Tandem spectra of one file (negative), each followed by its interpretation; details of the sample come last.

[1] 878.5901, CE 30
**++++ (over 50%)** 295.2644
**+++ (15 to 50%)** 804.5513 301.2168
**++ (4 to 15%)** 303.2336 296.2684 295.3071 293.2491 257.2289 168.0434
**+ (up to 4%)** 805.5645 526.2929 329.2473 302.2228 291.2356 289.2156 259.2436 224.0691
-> phosphatidylcholine; PC 19:1_20:5; C47H82NO8P; [M+CH3COO]-. Chain lengths come from the fragments; sn-positions and double-bond positions are open. Retention time: 625 s.
Peak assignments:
- 168.0434: C4H11NO4P-
- 293.2491: C19H33O2-
- 295.2644: C19H35O2-
- 301.2168: C20H29O2-
- 303.2336: C20H31O2-

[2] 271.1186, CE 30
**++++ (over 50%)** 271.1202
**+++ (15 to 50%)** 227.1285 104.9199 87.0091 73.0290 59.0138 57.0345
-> The ion is C13H19O6-. Estimated probability 0.99. Retention time: 625 s.
Peak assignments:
- 57.0345: C3H5O-
- 59.0138: C2H3O2-
- 73.0290: C3H5O2-
- 87.0091: C3H3O3-
- 227.1285: C12H19O4-
- 271.1202: C13H19O6- (precursor)

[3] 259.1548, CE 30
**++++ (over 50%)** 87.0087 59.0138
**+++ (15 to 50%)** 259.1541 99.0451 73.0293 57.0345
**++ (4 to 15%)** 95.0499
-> The ion is C13H23O5-. Estimated probability 1.00. Retention time: 625 s.
Peak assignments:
- 57.0345: C3H5O-
- 59.0138: C2H3O2-
- 73.0293: C3H5O2-
- 87.0087: C3H3O3-
- 95.0499: C6H7O-
- 99.0451: C5H7O2-
- 259.1541: C13H23O5- (precursor)

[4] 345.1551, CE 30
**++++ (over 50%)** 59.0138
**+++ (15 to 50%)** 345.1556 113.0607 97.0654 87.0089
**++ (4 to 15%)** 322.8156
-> The ion is C16H25O8-. Estimated probability 0.98. Retention time: 625 s.
Peak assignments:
- 59.0138: C2H3O2-
- 87.0089: C3H3O3-
- 97.0654: C6H9O-
- 113.0607: C6H9O2-
- 345.1556: C16H25O8- (precursor)

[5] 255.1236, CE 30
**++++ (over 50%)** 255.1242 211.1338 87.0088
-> The ion is C13H19O5-. Estimated probability 0.99. Retention time: 625 s.
Peak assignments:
- 87.0088: C3H3O3-
- 211.1338: C12H19O3-
- 255.1242: C13H19O5- (precursor)

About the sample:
Instrument: Thermo Orbitrap ID-X Tribrid
Study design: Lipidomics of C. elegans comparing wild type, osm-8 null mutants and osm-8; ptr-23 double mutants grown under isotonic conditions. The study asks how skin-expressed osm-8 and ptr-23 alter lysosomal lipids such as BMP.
Run type: pooled QC
Method: negative mode lipidomics, C18
Run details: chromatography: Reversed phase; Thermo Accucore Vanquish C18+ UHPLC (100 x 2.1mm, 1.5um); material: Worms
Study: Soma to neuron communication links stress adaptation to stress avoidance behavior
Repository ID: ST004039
